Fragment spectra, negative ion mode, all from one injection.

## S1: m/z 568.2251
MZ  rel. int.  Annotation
130.087  100  C6H12NO2-
202.109  17  C9H16NO4-
292.141  14  C12H22NO7-
191.057  8  C7H11O6-
101.024  7  C4H5O3-
Formula only (level 4): ion C23H38NO15-; adduct uncertain. Collision energy 27.5.

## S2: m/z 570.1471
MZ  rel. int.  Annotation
173.046  100  C7H9O5-
353.088  99  C16H17O9-
179.035  76  C9H7O4-
191.056  56  C7H11O6-
135.045  40  C8H7O2-
93.035  10  C6H5O-
61.988  7
155.035  5  C7H7O4-
137.025  5  C7H5O3-
Level 4: C24H29NO15 | [M-H]-. Collision energy 27.5.

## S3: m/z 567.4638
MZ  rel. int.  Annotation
255.233  100  C16H31O2-
311.223  80  C18H31O4-
567.464  73  C34H63O6- precursor
171.103  19  C9H15O3-
211.134  18  C12H19O3-
293.212  16  C18H29O3-
197.118  12  C11H17O3-
199.135  8  C11H19O3-
185.119  6  C10H17O3-
129.092  5  C7H13O2-
139.113  5  C9H15O-
169.123  4  C10H17O2-
181.124  4  C11H17O2-
Composition C34H63O6-; not identified further. Likely class: Fatty Acyls. Collision energy 27.5.

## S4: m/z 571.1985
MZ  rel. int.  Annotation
271.098  100  C16H15O4-
571.199  73  C33H31O9- precursor
287.093  63  C16H15O5-
299.093  24  C17H15O5-
257.082  17  C15H13O4-
245.082  16  C14H13O4-
227.107  15  C15H15O2-
269.082  15  C16H13O4-
283.098  14  C17H15O4-
173.061  9  C11H9O2-
125.024  7  C6H5O3-
139.040  5  C7H7O3-
253.086  5  C16H13O3-
Composition C33H31O9-; not identified further. Collision energy 27.5.

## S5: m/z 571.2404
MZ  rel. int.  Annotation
395.171  100  C20H27O8- loss of C7H12O5
233.118  74  C14H17O3-
189.129  60  C13H17O-
59.014  40  C2H3O2-
171.118  10  C13H15-
571.246  7  C27H39O13- precursor
215.109  6  C14H15O2-
89.024  5  C3H5O3-
71.014  5  C3H3O2-
177.128  4  C12H17O-
413.181  4
187.113  4
221.118  4
251.129  3
Composition C27H39O13-; not identified further. Collision energy 27.5.

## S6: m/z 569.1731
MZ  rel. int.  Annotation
111.009  100  C5H3O3-
569.173  33  C22H33O17- precursor
173.009  11  C6H5O6-
87.009  9  C3H3O3-
The ion is best explained as C22H33O17-. Collision energy 27.5.

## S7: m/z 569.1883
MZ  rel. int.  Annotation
151.040  100  C8H7O3-
407.135  87  C20H23O9- loss of C6H10O5
165.056  44  C9H9O3-
136.017  34  C7H4O3-•
195.066  16  C10H11O4-
59.014  15  C2H3O2-
149.060  15  C9H9O2-
150.032  12  C8H6O3-•
299.092  10  C17H15O5-
101.024  8  C4H5O3-
113.024  8  C5H5O3-
71.014  8  C3H3O2-
284.070  4
347.113  4
73.029  4
193.050  4
509.165  4
449.144  3
134.037  3
C26H33O14-; most likely C26H34O14 as [M-H]-. No structure assigned. Collision energy 27.5.

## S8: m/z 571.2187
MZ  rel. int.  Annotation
179.071  100  C10H11O3-
165.056  81  C9H9O3-
150.032  66  C8H6O3-•
164.048  64  C9H8O3-•
146.037  58  C9H6O2-•
343.121  49
391.140  42  C20H23O8- loss of C10H12O3
195.066  37  C10H11O4-
523.197  32  C29H31O9- loss of CH4O2
149.024  31  C8H5O3-
161.061  27  C10H9O2-
327.123  25  C19H19O5-
375.144  7  C20H23O7- loss of C10H12O4
312.100  6
122.037  6
175.041  6  C10H7O3-
180.042  6
313.110  5
269.082  5  C16H13O4-
79.098  5
82.001  5
90.075  4
C30H35O11-; most likely C30H36O11 as [M-H]-. No structure assigned. Collision energy 27.5.

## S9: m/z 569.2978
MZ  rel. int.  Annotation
59.014  100  C2H3O2-
569.300  19  C29H45O11- precursor
89.024  15  C3H5O3-
96.960  13
71.014  9  C3H3O2-
179.057  9
199.098  8
113.024  7  C5H5O3-
119.035  6  C4H7O4-
101.024  6  C4H5O3-
Level 3: C29H46O11 | [M-H]- | C=C1C(OC2OC(CO)C(O)C(O)C2O)CC2C(C)(C)C(O)CCC2(C)C1CCC(C)=CCOC(=O)CC(=O)O or isomer. (Lipids and lipid-like molecules > Prenol lipids). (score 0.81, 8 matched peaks). Collision energy 27.5.

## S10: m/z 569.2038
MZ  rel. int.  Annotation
569.202  100  C30H33O11- precursor
165.056  50  C9H9O3-
150.032  44  C8H6O3-•
509.276  41
343.119  33  C19H19O6-
340.096  23  C19H16O6-•
59.014  22  C2H3O2-
521.181  21  C29H29O9- loss of CH4O2
431.150  20  C26H23O6- loss of C4H10O5
355.119  19  C20H19O6-
71.014  18  C3H3O2-
551.192  16  C30H31O10- loss of H2O
311.094  15
195.067  13  C10H11O4-
341.103  12  C19H17O6-
113.024  12  C5H5O3-
101.024  11  C4H5O3-
269.081  11  C16H13O4-
129.019  10  C5H5O4-
149.024  9  C8H5O3-
151.040  8  C8H7O3-
147.030  8  C5H7O5-
C30H33O11-; most likely C30H34O11 as [M-H]-. No structure assigned. Collision energy 27.5.

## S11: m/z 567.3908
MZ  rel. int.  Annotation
567.391  100  C32H55O8- precursor
89.024  95  C3H5O3-
83.050  17  C5H7O-
87.009  14  C3H3O3-
71.014  8  C3H3O2-
Tentative composition C32H55O8-. Collision energy 27.5.

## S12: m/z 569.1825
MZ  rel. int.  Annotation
269.082  100  C16H13O4-
569.182  61  C33H29O9- precursor
287.093  47  C16H15O5-
299.093  29  C17H15O5-
281.081  18  C17H13O4-
270.252  16
225.092  15  C15H13O2-
245.082  14  C14H13O4-
257.082  12  C15H13O4-
495.329  10
165.019  9  C8H5O4-
269.249  8
59.014  7  C2H3O2-
227.072  6  C14H11O3-
125.024  5  C6H5O3-
173.061  5  C11H9O2-
113.024  5  C5H5O3-
551.172  3
241.087  3
97.029  3
243.103  3
Composition C33H29O9-; not identified further. Collision energy 27.5.

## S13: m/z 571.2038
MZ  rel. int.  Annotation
193.051  100  C10H9O4-
134.037  81  C8H6O2-•
571.204  34  C26H35O14- precursor
127.040  20  C6H7O3-
199.025  15  C8H7O6-
111.045  13  C6H7O2-
175.040  13  C10H7O3-
149.061  13  C9H9O2-
155.035  11  C7H7O4-
160.016  6
59.014  6  C2H3O2-
117.035  5  C8H5O-
178.027  5
71.014  4  C3H3O2-
150.032  4
101.025  4  C4H5O3-
113.024  4  C5H5O3-
209.045  4
377.144  3
C26H35O14-; most likely C26H36O14 as [M-H]-. No structure assigned. Collision energy 27.5.

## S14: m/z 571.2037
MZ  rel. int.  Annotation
145.030  100  C9H5O2-
409.151  62  C20H25O9- loss of C6H10O5
163.040  13  C9H7O3-
119.050  5  C8H7O-
C26H35O14-; most likely C26H36O14 as [M-H]-. No structure assigned. Collision energy 27.5.

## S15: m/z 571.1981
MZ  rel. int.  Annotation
271.098  100  C16H15O4-
571.198  76  C33H31O9- precursor
287.093  63  C16H15O5-
299.093  29  C17H15O5-
245.082  18  C14H13O4-
227.108  17  C15H15O2-
283.097  16  C17H15O4-
257.082  14  C15H13O4-
269.081  12  C16H13O4-
173.061  8  C11H9O2-
125.024  6  C6H5O3-
113.024  5  C5H5O3-
139.040  5  C7H7O3-
253.087  5  C16H13O3-
Composition C33H31O9-; not identified further. Collision energy 27.5.

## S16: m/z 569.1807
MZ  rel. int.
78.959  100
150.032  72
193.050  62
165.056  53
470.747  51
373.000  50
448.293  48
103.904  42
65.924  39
Unassigned. Collision energy 27.5.

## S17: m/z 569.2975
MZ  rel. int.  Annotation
59.014  100  C2H3O2-
509.276  12
89.024  12  C3H5O3-
71.014  8  C3H3O2-
101.025  6  C4H5O3-
179.057  5
119.035  5  C4H7O4-
146.037  3
113.024  3  C5H5O3-
[M-H]- of C29H46O11; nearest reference C=C1C(OC2OC(CO)C(O)C(O)C2O)CC2C(C)(C)C(O)CCC2(C)C1CCC(C)=CCOC(=O)CC(=O)O, or a close isomer. Class: Lipids and lipid-like molecules / Prenol lipids. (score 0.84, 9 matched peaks). Collision energy 27.5.

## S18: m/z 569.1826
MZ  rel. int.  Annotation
269.082  100  C16H13O4-
569.182  67  C33H29O9- precursor
287.093  56  C16H15O5-
299.093  29  C17H15O5-
245.082  17  C14H13O4-
281.082  15  C17H13O4-
257.082  14  C15H13O4-
225.092  12  C15H13O2-
165.020  9  C8H5O4-
125.024  6  C6H5O3-
173.061  6  C11H9O2-
113.024  6  C5H5O3-
227.071  5  C14H11O3-
Composition C33H29O9-; not identified further. Collision energy 27.5.

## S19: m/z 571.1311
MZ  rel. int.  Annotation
191.056  100  C7H11O6-
353.088  95  C16H17O9-
179.035  64  C9H7O4-
217.036  39  C8H9O7-
155.035  38  C7H7O4-
135.045  35  C8H7O2-
127.040  30  C6H7O3-
199.025  21  C8H7O6-
72.993  11  C2HO3-
173.045  9  C7H9O5-
115.040  9  C5H7O3-
111.045  8  C6H7O2-
83.050  5  C5H7O-
353.045  4
Composition C24H27O16-; not identified further. Collision energy 27.5.

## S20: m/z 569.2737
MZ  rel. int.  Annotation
569.274  100  C25H46O12P- precursor
253.217  93  C16H29O2-
152.996  70  C3H6O5P-
241.012  23  C6H10O8P-
78.959  22  O3P-
223.001  8  C6H8O7P-
315.049  6  C9H16O10P-
96.969  5  H2O4P-
Lipid: LPI 16:1 (C25H47O12P, [M-H]-). Collision energy 27.5.

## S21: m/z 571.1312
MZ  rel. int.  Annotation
217.035  100  C8H9O7-
155.035  73  C7H7O4-
191.056  53  C7H11O6-
189.056  53  C11H9O3-
127.040  52  C6H7O3-
199.025  45  C8H7O6-
177.056  32  C10H9O3-
111.045  19  C6H7O2-
311.078  19  C14H15O8-
473.131  17  C20H25O13- loss of C4H2O3
72.993  5  C2HO3-
221.045  5  C11H9O5-
207.067  5  C11H11O4-
129.056  4  C6H9O3-
149.061  4  C9H9O2-
109.029  4
249.077  4
83.050  3
Tentative composition C24H27O16-. Collision energy 27.5.

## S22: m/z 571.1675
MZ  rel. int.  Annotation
123.045  100  C7H7O2-
211.061  87  C10H11O5-
373.114  69  C16H21O10- loss of C9H10O5
197.046  62  C9H9O5-
179.035  41  C9H7O4-
72.993  38  C2HO3-
135.045  20  C8H7O2-
349.128  12
165.056  11  C9H9O3-
Composition C25H31O15-; not identified further. Collision energy 27.5.

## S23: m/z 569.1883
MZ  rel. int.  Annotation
197.046  100  C9H9O5-
72.993  58  C2HO3-
179.035  49  C9H7O4-
135.045  36  C8H7O2-
123.045  26  C7H7O2-
Tentative composition C26H33O14-. Collision energy 27.5.

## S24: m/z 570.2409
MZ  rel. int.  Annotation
130.087  100  C6H12NO2-
292.141  15  C12H22NO7-
202.109  15  C9H16NO4-
101.024  7  C4H5O3-
Level 4: C23H40NO15-. Collision energy 27.5.

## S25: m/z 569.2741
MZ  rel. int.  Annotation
569.274  100  C25H46O12P- precursor
253.217  97  C16H29O2-
152.996  53  C3H6O5P-
241.012  33  C6H10O8P-
78.959  20  O3P-
315.049  8  C9H16O10P-
96.970  6  H2O4P-
LPI 16:1, C25H47O12P, [M-H]-; lysophosphatidylinositol by its class-specific fragments. The chain is known only by its carbons and double bonds. Collision energy 27.5.

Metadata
Source given for the study: Coptis chinensis
Acquired on: Q Exactive
Title: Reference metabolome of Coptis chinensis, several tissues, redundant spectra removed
